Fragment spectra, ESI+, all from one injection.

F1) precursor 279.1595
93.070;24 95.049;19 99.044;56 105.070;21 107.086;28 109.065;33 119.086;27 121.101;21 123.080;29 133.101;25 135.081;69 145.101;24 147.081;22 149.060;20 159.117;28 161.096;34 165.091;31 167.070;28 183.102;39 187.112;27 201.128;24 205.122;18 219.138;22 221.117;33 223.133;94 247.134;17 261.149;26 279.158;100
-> Ion formula C16H23O4+; adduct and structure open. Estimated probability 1.00. RT = 8.9 min.
Peak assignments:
  279.158 precursor
  261.149 C16H21O3+
  247.134 C15H19O3+
  223.133 C13H19O3+
  221.117 C13H17O3+
  219.138 C14H19O2+
  205.122 C13H17O2+
  201.128 C14H17O+
  187.112 C13H15O+
  183.102 C10H15O3+
  167.070 C9H11O3+
  161.096 C11H13O+
  159.117 C12H15+
  149.060 C9H9O2+
  147.081 C10H11O+
  119.086 C9H11+
  109.065 C7H9O+
  107.086 C8H11+
  105.070 C8H9+
  99.044 C5H7O2+
  95.049 C6H7O+
  93.070 C7H9+

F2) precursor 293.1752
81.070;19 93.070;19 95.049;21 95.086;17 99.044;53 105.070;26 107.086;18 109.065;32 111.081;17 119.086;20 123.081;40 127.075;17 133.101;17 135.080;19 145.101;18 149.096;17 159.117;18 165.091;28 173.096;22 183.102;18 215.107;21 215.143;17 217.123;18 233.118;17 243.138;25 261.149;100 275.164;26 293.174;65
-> Ion formula C17H25O4+; adduct and structure open. Estimated probability 1.00. RT = 8.9 min.
Peak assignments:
  293.174 precursor
  275.164 C17H23O3+
  261.149 C16H21O3+
  243.138 C16H19O2+
  233.118 C14H17O3+
  217.123 C14H17O2+
  215.143 C15H19O+
  215.107 C14H15O2+
  183.102 C10H15O3+
  173.096 C12H13O+
  159.117 C12H15+
  127.075 C7H11O2+
  119.086 C9H11+
  111.081 C7H11O+
  109.065 C7H9O+
  107.086 C8H11+
  105.070 C8H9+
  99.044 C5H7O2+
  95.086 C7H11+
  95.049 C6H7O+
  93.070 C7H9+
  81.070 C6H9+

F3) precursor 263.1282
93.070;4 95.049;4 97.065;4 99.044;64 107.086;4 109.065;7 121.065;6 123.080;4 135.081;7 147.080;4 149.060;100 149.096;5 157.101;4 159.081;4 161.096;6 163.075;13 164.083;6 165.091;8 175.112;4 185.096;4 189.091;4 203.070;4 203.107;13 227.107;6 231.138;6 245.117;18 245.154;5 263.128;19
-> Ion formula C15H19O4+; adduct and structure open. Estimated probability 1.00. RT = 8.9 min.
Peak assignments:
  263.128 precursor
  245.117 C15H17O3+
  227.107 C15H15O2+
  203.107 C13H15O2+
  175.112 C12H15O+
  163.075 C10H11O2+
  161.096 C11H13O+
  159.081 C11H11O+
  149.060 C9H9O2+
  147.080 C10H11O+
  109.065 C7H9O+
  99.044 C5H7O2+
  97.065 C6H9O+
  93.070 C7H9+

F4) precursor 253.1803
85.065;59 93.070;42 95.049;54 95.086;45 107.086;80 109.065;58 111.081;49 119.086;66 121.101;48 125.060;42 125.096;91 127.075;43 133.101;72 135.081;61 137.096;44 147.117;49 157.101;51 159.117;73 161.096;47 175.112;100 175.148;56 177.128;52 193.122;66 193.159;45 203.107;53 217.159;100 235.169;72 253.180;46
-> Ion formula C15H25O3+; adduct and structure open. Estimated probability 1.00. RT = 8.9 min.
Peak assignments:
  253.180 precursor
  235.169 C15H23O2+
  217.159 C15H21O+
  193.159 C13H21O+
  193.122 C12H17O2+
  177.128 C12H17O+
  175.148 C13H19+
  175.112 C12H15O+
  159.117 C12H15+
  157.101 C12H13+
  147.117 C11H15+
  137.096 C9H13O+
  127.075 C7H11O2+
  125.096 C8H13O+
  119.086 C9H11+
  111.081 C7H11O+
  109.065 C7H9O+
  107.086 C8H11+
  95.086 C7H11+
  95.049 C6H7O+
  93.070 C7H9+
  85.065 C5H9O+

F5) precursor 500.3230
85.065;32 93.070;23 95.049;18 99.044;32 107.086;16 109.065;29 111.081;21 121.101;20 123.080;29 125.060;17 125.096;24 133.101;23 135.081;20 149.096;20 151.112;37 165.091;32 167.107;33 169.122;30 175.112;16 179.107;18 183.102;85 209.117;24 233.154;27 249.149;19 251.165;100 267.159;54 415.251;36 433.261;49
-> C26H46NO8+; most likely C26H42O8 as [M+NH4]+. No structure assigned. Estimated probability 0.91. RT = 8.9 min.
Peak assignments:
  267.159 C15H23O4+
  251.165 C15H23O3+
  249.149 C15H21O3+
  233.154 C15H21O2+
  209.117 C12H17O3+
  183.102 C10H15O3+
  179.107 C11H15O2+
  175.112 C12H15O+
  169.122 C10H17O2+
  167.107 C10H15O2+
  151.112 C10H15O+
  125.096 C8H13O+
  111.081 C7H11O+
  109.065 C7H9O+
  107.086 C8H11+
  99.044 C5H7O2+
  95.049 C6H7O+
  93.070 C7H9+
  85.065 C5H9O+

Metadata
Source given for the study: environmental samples
Mass spectrometer: Q Exactive
Preparation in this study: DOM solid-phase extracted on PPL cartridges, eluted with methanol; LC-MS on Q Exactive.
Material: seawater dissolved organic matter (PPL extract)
Setting: water depth 150 m
Extract: PPL solid-phase extraction, methanol
Project: DOM - Patagonia Fjord
